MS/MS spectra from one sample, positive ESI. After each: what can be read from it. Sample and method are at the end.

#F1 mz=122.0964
strong (>30%): 122.0965 [precursor]
medium (5-30%): 105.0700 [C8H9+ loss of NH3] 107.0730 [C7H9N+•]
weak (<5%): 79.0543 [C6H7+ loss of C2H5N] 80.0495 [C5H6N+ loss of C3H6] 80.0576 92.0576 94.0652 [C6H8N+ loss of C2H4] 94.0734 95.0492 104.0577 105.0336 106.0734 107.0492
What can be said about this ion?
C8H12N+; most likely C8H11N as [M+H]+. No structure assigned. (p = 0.97). Eluted at 11.6 min.
Candidates for C8H11N [M+H]+, with the chance of each: 0.32 2,5-Xylidine, Cc1ccc(C)c(N)c1; 0.11 3,5-Xylidine, Cc1cc(C)cc(N)c1; 0.11 2,4-Dimethylaniline, Cc1ccc(N)c(C)c1; 0.46 not listed

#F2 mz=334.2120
strong (>30%): 124.0758 [C7H10NO+] 164.1072 [C10H14NO+]
medium (5-30%): 98.0602 [C5H8NO+] 209.1286 [C11H17N2O2+] 249.1597 [C14H21N2O2+ loss of C4H7NO] 317.1189
weak (<5%): 86.0601 138.0916 173.1174 237.1595 316.1184 334.2128 [precursor]
What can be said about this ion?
C18H28N3O3+; most likely C18H27N3O3 as [M+H]+. No structure assigned. (p = 0.91). Eluted at 11.8 min.
Candidates for C18H27N3O3 [M+H]+, with the chance of each: 0.07 O=C1CCCN1C=CCC(CCN1CCCC1=O)N1CCCC1=O (in silico); 0.03 O=C1CCCN1C1CC(N2CCCC2=O)CC(N2CCCC2=O)C1 (in silico); 0.90 not listed

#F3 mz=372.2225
strong (>30%): 73.0285 [C3H5O2+] 89.0599 [C4H9O2+] 133.0861 [C6H13O3+]
medium (5-30%): 177.1124 [C8H17O4+]
weak (<5%): 87.0444 91.0575 117.0550 327.2017 [C14H31O8+ loss of CH3NO] 337.1279
Best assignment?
C15H34NO9+; most likely C15H30O9 as [M+NH4]+. No structure assigned. Class: Carboxylic acids and derivatives. (p = 0.98). Eluted at 11.9 min.
Candidates for C15H30O9 [M+NH4]+, with the chance of each: 0.22 O=COCCOCCOCCOCCOCCOCCOCCO (in silico); 0.05 O=C(O)CCOCCOCCOCCOCCOCCOCCO; 0.73 not listed

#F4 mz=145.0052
strong (>30%): 145.0053 [precursor]
medium (5-30%): 53.0389 [C4H5+ loss of C2HClO2] 81.0336 [C5H5O+ loss of CHClO] 110.0364 [C6H6O2+•] 117.0701
weak (<5%): 76.9790 [C2H2ClO+ loss of C4H4O] 82.0414 89.0154 [C4H6Cl+ loss of C2O2] 91.0542 105.0702 109.0286 [C6H5O2+ loss of HCl] 115.0544 117.0103 [C5H6ClO+ loss of CO] 130.0779
What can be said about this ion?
Composition C6H6ClO2+; not identified further. May be an in-source fragment. (p = 0.99). Eluted at 12.0 min.

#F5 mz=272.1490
strong (>30%): 111.0442 [C6H7O2+] 167.1069 [C10H15O2+]
medium (5-30%): 109.0650 [C7H9O+] 121.1014 [C9H13+] 123.1170 [C9H15+] 127.0758 [C7H11O2+] 139.1119 [C9H15O+] 173.0965 [C12H13O+ loss of CH9NO4] 191.1069 [C12H15O2+ loss of CH7NO3] 209.1175 [C12H17O3+ loss of CH5NO2] 219.1019 [C13H15O3+ loss of 2 H2O + NH3] 237.1124 [C13H17O4+ loss of H2O + NH3] 255.1082 255.1230 [C13H19O5+ loss of NH3]
Identity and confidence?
Composition C13H22NO5+; not identified further. (p = 1.00). Eluted at 12.0 min.

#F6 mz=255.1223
strong (>30%): 111.0443 [C6H7O2+] 167.1069 [C10H15O2+ loss of C3H4O3]
medium (5-30%): 109.0650 [C7H9O+] 121.1014 [C9H13+] 139.1120 [C9H15O+] 149.0963 [C10H13O+] 173.0964 [C12H13O+ loss of CH6O4] 191.1070 [C12H15O2+ loss of CH2O2 + H2O] 195.1021 [C11H15O3+ loss of C2H4O2] 195.1171 209.1176 [C12H17O3+ loss of CH2O2] 219.1018 [C13H15O3+ loss of 2 H2O] 237.1121 [C13H17O4+ loss of H2O] 255.1208 [precursor]
Best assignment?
Composition C13H19O5+; not identified further. (p = 0.99). Eluted at 12.2 min.

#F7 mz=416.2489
strong (>30%): 73.0285 [C3H5O2+] 89.0599 [C4H9O2+] 133.0861 [C6H13O3+]
medium (5-30%): 177.1124 [C8H17O4+]
weak (<5%): 87.0442 [C4H7O2+] 117.0547 205.1073
Best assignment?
C17H38NO10+; most likely C17H34O10 as [M+NH4]+. No structure assigned. (p = 0.90). Eluted at 12.3 min.
Candidates for C17H34O10 [M+NH4]+, with the chance of each: 0.21 O=COCCOCCOCCOCCOCCOCCOCCOCCO (in silico); 0.79 not listed

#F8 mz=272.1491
strong (>30%): 111.0442 [C6H7O2+] 127.0755 [C7H11O2+] 167.1069 [C10H15O2+]
medium (5-30%): 69.0336 [C4H5O+] 85.0285 [C4H5O2+] 109.0650 [C7H9O+] 123.1170 [C9H15+] 209.1174 [C12H17O3+ loss of CH5NO2] 219.1018 [C13H15O3+ loss of 2 H2O + NH3] 237.1124 [C13H17O4+ loss of H2O + NH3] 244.0966 254.0814 254.0945 255.1230 [C13H19O5+ loss of NH3]
What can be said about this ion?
Composition C13H22NO5+; not identified further. (p = 0.98). Eluted at 12.4 min.

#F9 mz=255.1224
strong (>30%): 139.1119 [C9H15O+] 151.0755 [C9H11O2+] 167.1068 [C10H15O2+ loss of C3H4O3] 177.0912 [C11H13O2+ loss of C2H6O3] 191.1069 [C12H15O2+ loss of CH2O2 + H2O] 201.0912 [C13H13O2+ loss of 3 H2O] 209.1175 [C12H17O3+ loss of CH2O2] 219.1017 [C13H15O3+ loss of 2 H2O] 255.1215 [precursor]
medium (5-30%): 109.0650 [C7H9O+] 123.0805 [C8H11O+] 149.0963 [C10H13O+] 173.0965 [C12H13O+ loss of CH6O4] 237.1125 [C13H17O4+ loss of H2O]
Annotation?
C13H19O5+; most likely C13H18O5 as [M+H]+. No structure assigned. (p = 0.91). Eluted at 12.6 min.

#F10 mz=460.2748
strong (>30%): 73.0285 [C3H5O2+] 89.0598 [C4H9O2+] 133.0860 [C6H13O3+]
medium (5-30%): 177.1123 [C8H17O4+]
weak (<5%): 87.0442 [C4H7O2+] 117.0547 205.1072
Identity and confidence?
C19H42NO11+; most likely C19H38O11 as [M+NH4]+. No structure assigned. Class: Carboxylic acids and derivatives. (p = 0.96). Eluted at 12.6 min.
Candidates for C19H38O11 [M+NH4]+, with the chance of each: 0.21 O=COCCOCCOCCOCCOCCOCCOCCOCCOCCO (in silico); 0.79 not listed

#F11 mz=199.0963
strong (>30%): 111.0442 [C6H7O2+ loss of C4H8O2]
medium (5-30%): 55.0545 [C4H7+] 69.0700 [C5H9+] 74.0965 83.0856 [C6H11+] 89.0598 [C4H9O2+] 91.0544 [C7H7+] 92.0577 135.0806 [C9H11O+ loss of CH2O2 + H2O] 143.0857 155.0705 [C8H11O3+ loss of C2H4O] 171.1170 181.0862 [C10H13O3+ loss of H2O] 199.0970 [precursor]
Best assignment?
Composition C10H15O4+; not identified further. (p = 0.99). Eluted at 12.6 min.

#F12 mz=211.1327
strong (>30%): 111.0805 [C7H11O+] 123.0805 [C8H11O+ loss of C4H8O2] 135.0805 [C9H11O+ loss of C3H8O2] 147.1169 [C11H15+ loss of CH2O2 + H2O] 151.1119 [C10H15O+ loss of C2H4O2] 193.1224 [C12H17O2+ loss of H2O] 211.1329 [precursor]
medium (5-30%): 107.0856 [C8H11+] 109.0649 [C7H9O+] 137.0962 [C9H13O+ loss of C3H6O2] 151.0756 [C9H11O2+ loss of C3H8O] 165.0912 [C10H13O2+ loss of C2H6O] 165.1275 [C11H17O+ loss of CH2O2] 175.1118 [C12H15O+ loss of 2 H2O]
Annotation?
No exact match. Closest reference: Methyl jasmonate, CCC=CCC1C(=O)CCC1CC(=O)OC ([M+H]+ 225.1485), shifted by -14.0157 (-CH2). That gives C12H18O3 ([M+H]+). The scaffold is a hypothesis. Eluted at 12.7 min.

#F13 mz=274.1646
strong (>30%): 101.0598 [C5H9O2+] 111.0805 [C7H11O+] 113.0598 [C6H9O2+] 169.1224 [C10H17O2+] 193.1225 [C12H17O2+ loss of CH7NO3] 211.1329 [C12H19O3+ loss of CH5NO2] 221.1173 [C13H17O3+ loss of 2 H2O + NH3] 239.1278 [C13H19O4+ loss of H2O + NH3]
medium (5-30%): 111.0441 [C6H7O2+] 155.0857 [C12H11+] 175.1118 [C12H15O+ loss of CH9NO4] 183.1381 [C11H19O2+ loss of C2H5NO3] 203.1066 [C13H15O2+ loss of H9NO3] 257.1384 [C13H21O5+ loss of NH3]
Annotation?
Composition C13H24NO5+; not identified further. (p = 1.00). Eluted at 12.7 min.

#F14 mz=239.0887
strong (>30%): 239.0893 [precursor]
medium (5-30%): 101.0599 [C5H9O2+] 109.0650 [C7H9O+] 111.0442 [C6H7O2+] 111.0806 [C7H11O+] 113.0598 [C6H9O2+] 151.1119 154.1228 175.1120 179.1068 181.0861 [C10H13O3+ loss of H3NaO2] 193.1226 203.1069 221.1175
What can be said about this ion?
Composition C10H16NaO5+; not identified further. This ion alone may not settle the call. (p = 0.96). Eluted at 12.7 min.

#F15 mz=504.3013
strong (>30%): 73.0285 [C3H5O2+] 89.0598 [C4H9O2+] 133.0860 [C6H13O3+]
medium (5-30%): 87.0442 [C4H7O2+] 143.0704 [C7H11O3+] 177.1122 [C8H17O4+]
weak (<5%): 69.0336 73.0648 117.0547 131.0703 205.1072
Best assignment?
C21H46NO12+; most likely C21H42O12 as [M+NH4]+. No structure assigned. Class: Carboxylic acids and derivatives. (p = 0.93). Eluted at 12.9 min.

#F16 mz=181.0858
strong (>30%): 135.0806 [C9H11O+ loss of CH2O2] 139.0755 [C8H11O2+ loss of C2H2O] 149.0235 163.0391 163.0754 [C10H11O2+ loss of H2O] 181.0861 [precursor]
medium (5-30%): 69.0336 [C4H5O+] 93.0700 [C7H9+ loss of C3H4O3] 107.0856 [C8H11+ loss of C2H2O3] 121.0649 [C8H9O+ loss of C2H4O2] 121.1013 123.0442 [C7H7O2+ loss of C3H6O] 123.0805 [C8H11O+ loss of C2H2O2] 153.0912 [C9H13O2+ loss of CO]
Identity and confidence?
Composition C10H13O3+; not identified further. (p = 1.00). Eluted at 12.9 min.

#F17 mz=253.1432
strong (>30%): 113.0598 [C6H9O2+] 195.1019 [C11H15O3+ loss of C3H6O] 253.1424 [precursor]
medium (5-30%): 111.0442 [C6H7O2+] 123.0806 [C8H11O+] 135.0806 [C9H11O+] 153.0912 [C9H13O2+] 175.1120 [C12H15O+ loss of C2H6O3] 177.0912 [C11H13O2+ loss of C3H8O2] 193.1226 [C12H17O2+ loss of C2H4O2] 207.1019 [C12H15O3+ loss of C2H6O] 207.1382 [C13H19O2+ loss of CH2O2] 235.0962 235.1330 [C14H19O3+ loss of H2O]
Identity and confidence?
Composition C14H21O4+; not identified further. (p = 1.00). Eluted at 13.1 min.

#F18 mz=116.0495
strong (>30%): 89.0387 [C7H5+ loss of HCN] 116.0496 [precursor]
medium (5-30%): 70.0652 88.0758
weak (<5%): 56.0497 60.0446 71.0493 71.0856 72.0808 74.0601 79.0543 84.0446 88.0394 96.0808
Annotation?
Composition C8H6N+; not identified further. (p = 0.97). Eluted at 13.2 min.

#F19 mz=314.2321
strong (>30%): 93.0700 [C7H9+] 110.0966 [C7H12N+] 133.1013 [C10H13+] 151.1119 [C10H15O+] 168.1385 [C10H18NO+]
medium (5-30%): 150.1279 [C10H16N+]
weak (<5%): 81.0700 98.0966 107.0856 125.0961 279.1227
Best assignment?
Composition C17H32NO4+; not identified further. (p = 0.97). Eluted at 13.3 min.

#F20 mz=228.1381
strong (>30%): 91.0544 [C7H7+]
medium (5-30%): 60.0446 [C2H6NO+] 120.0809 [C8H10N+] 181.1013 [C14H13+ loss of CH5NO] 228.1383 [precursor]
weak (<5%): 136.0758 210.1279
Which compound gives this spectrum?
C15H18NO+; most likely C15H17NO as [M+H]+. No structure assigned. Class: Benzene and substituted derivatives. (p = 0.97). Eluted at 13.3 min.

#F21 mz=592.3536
strong (>30%): 73.0285 [C3H5O2+] 89.0598 [C4H9O2+] 133.0860 [C6H13O3+]
medium (5-30%): 87.0442 [C4H7O2+]
weak (<5%): 73.0649 117.0548 177.1123 [C8H17O4+] 205.1072
Best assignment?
C25H54NO14+; most likely C25H50O14 as [M+NH4]+. No structure assigned. (p = 0.98). Eluted at 13.3 min.
Candidates for C25H50O14 [M+NH4]+, with the chance of each: 0.19 O=COCCOCCOCCOCCOCCOCCOCCOCCOCCOCCOCCOCCO (in silico); 0.05 COC(=O)COCCOCCOCCOCCOCCOCCOCCOCCOCCOCCOCCO; 0.04 O=C(O)CCOCCOCCOCCOCCOCCOCCOCCOCCOCCOCCOCCO; 0.72 not listed

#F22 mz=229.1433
strong (>30%): 83.0856 [C6H11+] 107.0857 [C8H11+] 109.0650 [C7H9O+] 109.1014 [C8H13+] 123.1170 [C9H15+] 135.0806 [C9H11O+ loss of C3H10O3] 169.1015 175.1119 [C12H15O+ loss of 3 H2O] 183.1172 187.1120 193.1224 [C12H17O2+ loss of 2 H2O] 197.1174 [C11H17O3+ loss of CH4O] 201.1277 211.1122
Which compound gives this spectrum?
C12H21O4+; most likely C12H20O4 as [M+H]+. No structure assigned. (p = 0.91). Eluted at 13.4 min.

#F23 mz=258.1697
strong (>30%): 111.0806 [C7H11O+] 113.0599 [C6H9O2+] 223.1331 [C13H19O3+ loss of H2O + NH3]
medium (5-30%): 177.1277 [C12H17O+ loss of CH7NO3] 195.1382 [C12H19O2+ loss of CH5NO2] 205.1224 [C13H17O2+ loss of 2 H2O + NH3] 241.1439 [C13H21O4+ loss of NH3]
weak (<5%): 202.0410 212.1166 216.0658 230.1178 240.1022
Which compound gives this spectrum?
Composition C13H24NO4+; not identified further. Class: Lactones. (p = 1.00). Eluted at 13.5 min.

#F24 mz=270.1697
strong (>30%): 95.0856 [C7H11+] 111.0445 [C6H7O2+] 113.0598 [C6H9O2+] 122.0966 184.0873 224.1168 224.1284 [C12H18NO3+ loss of C2H6O] 224.1506 235.1325 [C14H19O3+ loss of H2O + NH3] 242.1166 252.1235 252.1374 253.1430 [C14H21O4+ loss of NH3] 270.1711 [precursor]
Which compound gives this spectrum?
Composition C14H24NO4+; not identified further. (p = 0.93). Eluted at 13.5 min.

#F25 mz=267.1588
strong (>30%): 113.0599 [C6H9O2+] 123.0806 [C8H11O+] 221.1167 [C13H17O3+ loss of C2H6O] 249.1118 267.1570 [precursor]
medium (5-30%): 161.0964 [C11H13O+] 175.1120 [C12H15O+ loss of C3H8O3] 179.1069 [C11H15O2+ loss of C4H8O2] 189.1275 [C13H17O+ loss of C2H6O3] 203.1069 [C13H15O2+ loss of C2H8O2] 205.1206 207.1021 [C12H15O3+ loss of C3H8O] 231.1020 249.1484 [C15H21O3+ loss of H2O]
Best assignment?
Composition C15H23O4+; not identified further. (p = 0.99). Eluted at 13.5 min.

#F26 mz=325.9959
strong (>30%): 74.0965 85.0285 [C4H5O2+] 109.0286 [C6H5O2+] 127.0391 [C6H7O3+] 145.0496 [C6H9O4+] 272.9482 [C8H8Cl3O4+ loss of 2 H2O + NH3]
medium (5-30%): 57.0338 [C3H5O+] 59.0494 [C3H7O+] 69.0336 [C4H5O+] 73.0286 [C3H5O2+] 81.0336 [C5H5O+] 99.0442 [C5H7O2+] 133.0860 [C6H13O3+] 228.9221 [C6H4Cl3O3+ loss of C2H11NO3]
What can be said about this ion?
Composition C8H15Cl3NO6+; not identified further. (p = 0.99). Eluted at 13.5 min.

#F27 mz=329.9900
strong (>30%): 81.0336 [C5H5O+] 85.0286 [C4H5O2+] 109.0286 [C6H5O2+] 127.0391 [C6H7O3+] 145.0497 [C6H9O4+] 276.9423 [C8H4BrF2N2O2+ loss of 2 H2O + NH3]
medium (5-30%): 69.0336 [C4H5O+] 97.0286 [C5H5O2+] 99.0442 [C5H7O2+] 232.9162 267.1232 295.1175 312.1245 312.1620
What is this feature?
Ion C8H11BrF2N3O4+; neutral C8H10BrF2N3O4, RDBE 4; structure open. Eluted at 13.5 min.

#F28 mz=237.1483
strong (>30%): 161.0963 [C11H13O+ loss of C3H8O2] 179.1069 [C11H15O2+ loss of C3H6O] 219.1383 [C14H19O2+ loss of H2O] 237.1486 [precursor]
medium (5-30%): 111.0443 [C6H7O2+] 119.0858 [C9H11+] 149.0964 [C10H13O+ loss of C4H8O2] 159.1171 [C12H15+ loss of C2H6O3] 163.1120 [C11H15O+ loss of C3H6O2] 177.0914 [C11H13O2+ loss of C3H8O] 177.1277 [C12H17O+ loss of C2H4O2] 191.1069 [C12H15O2+ loss of C2H6O] 201.1276 [C14H17O+ loss of 2 H2O] 219.1022
Identity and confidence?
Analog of Zerumbone epoxide (CC1=CCCC2(C)OC2CC(C)(C)C=CC1=O); mass difference +1.9793, +O -CH2. Ion C14H21O3+, neutral C14H20O3. The scaffold is a hypothesis. Eluted at 13.7 min.

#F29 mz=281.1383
strong (>30%): 235.1333 [C14H19O3+ loss of CH2O2] 263.1279 [C15H19O4+ loss of H2O] 281.1374 [precursor]
medium (5-30%): 109.0650 [C7H9O+] 111.0443 [C6H7O2+] 123.0806 [C8H11O+] 137.0600 [C8H9O2+] 175.1119 [C12H15O+] 189.1276 [C13H17O+ loss of C2H4O4] 193.1225 [C12H17O2+ loss of C3H4O3] 203.1071 [C13H15O2+ loss of C2H6O3] 217.1226 [C14H17O2+ loss of CH2O2 + H2O] 221.1177 [C13H17O3+ loss of C2H4O2] 245.1174 [C15H17O3+ loss of 2 H2O]
What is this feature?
C15H21O5+; most likely C15H20O5 as [M+H]+. No structure assigned. (p = 0.84). Eluted at 13.8 min.

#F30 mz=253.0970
strong (>30%): 180.0810 [C13H10N+ loss of C2H3NO2] 195.1019 210.0916 [C14H12NO+ loss of HNCO]
medium (5-30%): 111.0443 [C6H7O2+] 113.0599 123.0806 137.0599 [C8H9O2+] 153.0913 175.1122 182.0967 [C13H12N+ loss of C2HNO2] 193.1225 208.0759 [C14H10NO+ loss of CH3NO] 235.1330
weak (<5%): 135.0806
What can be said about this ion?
C15H13N2O2+; most likely C15H12N2O2 as [M+H]+. No structure assigned. (p = 0.92). Eluted at 14.0 min.
Candidates for C15H12N2O2 [M+H]+, with the chance of each: 0.21 Oxcarbazepine, NC(=O)N1c2ccccc2CC(=O)c2ccccc21; 0.07 Carbamazepine-10,11-epoxide, NC(=O)N1c2ccccc2C2OC2c2ccccc21; 0.05 NC(=O)N1C2=CC3OC3C=C2C=Cc2ccccc21; 0.67 not listed

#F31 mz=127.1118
strong (>30%): 67.0544 [C5H7+ loss of C3H8O] 69.0701 [C5H9+ loss of C3H6O] 81.0700 [C6H9+ loss of C2H6O] 95.0493 109.0650 109.1014 [C8H13+ loss of H2O] 127.1120 [precursor]
medium (5-30%): 57.0337 [C3H5O+ loss of C5H10] 57.0701 [C4H9+ loss of C4H6O] 71.0493 [C4H7O+ loss of C4H8] 79.0544 [C6H7+ loss of C2H8O] 83.0493 [C5H7O+ loss of C3H8] 85.0649 [C5H9O+ loss of C3H6] 109.0286
What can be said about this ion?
C8H15O+; most likely C8H14O as [M+H]+. No structure assigned. (p = 0.94). Eluted at 14.1 min.

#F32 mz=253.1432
strong (>30%): 113.0598 [C6H9O2+] 149.0964 [C10H13O+] 193.1227 [C12H17O2+ loss of C2H4O2] 195.1019 [C11H15O3+ loss of C3H6O] 235.1331 [C14H19O3+ loss of H2O] 253.1425 [precursor]
medium (5-30%): 123.0806 [C8H11O+] 151.1120 [C10H15O+] 175.1120 [C12H15O+ loss of C2H6O3] 177.0912 [C11H13O2+ loss of C3H8O2] 189.1276 [C13H17O+ loss of CH2O2 + H2O] 207.1383 [C13H19O2+ loss of CH2O2] 210.0918 217.1226 [C14H17O2+ loss of 2 H2O]
Best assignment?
Composition C14H21O4+; not identified further. (p = 1.00). Eluted at 14.2 min.

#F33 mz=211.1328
strong (>30%): 83.0493 [C5H7O+] 95.0493 [C6H7O+] 107.0856 [C8H11+] 109.0650 [C7H9O+] 123.0806 [C8H11O+ loss of C4H8O2] 137.0963 [C9H13O+ loss of C3H6O2] 147.1170 [C11H15+ loss of CH2O2 + H2O] 151.1119 [C10H15O+ loss of C2H4O2] 165.1277 [C11H17O+ loss of CH2O2] 175.1119 [C12H15O+ loss of 2 H2O] 193.1227 [C12H17O2+ loss of H2O] 211.1329 [precursor]
medium (5-30%): 133.1014 [C10H13+ loss of C2H6O3] 151.0756 [C9H11O2+ loss of C3H8O]
Identity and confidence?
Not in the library, but it fragments like Methyl jasmonate (CCC=CCC1C(=O)CCC1CC(=O)OC) offset by -14.0157 = -CH2. That gives C12H18O3 ([M+H]+). The scaffold is a hypothesis. Eluted at 14.3 min.

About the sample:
Acquired on: Q Exactive HF
Method: LC-HRMS Q Exactive HF, positive mode
Material: river surface water
Setting: river, Luxembourg monitoring
Extract: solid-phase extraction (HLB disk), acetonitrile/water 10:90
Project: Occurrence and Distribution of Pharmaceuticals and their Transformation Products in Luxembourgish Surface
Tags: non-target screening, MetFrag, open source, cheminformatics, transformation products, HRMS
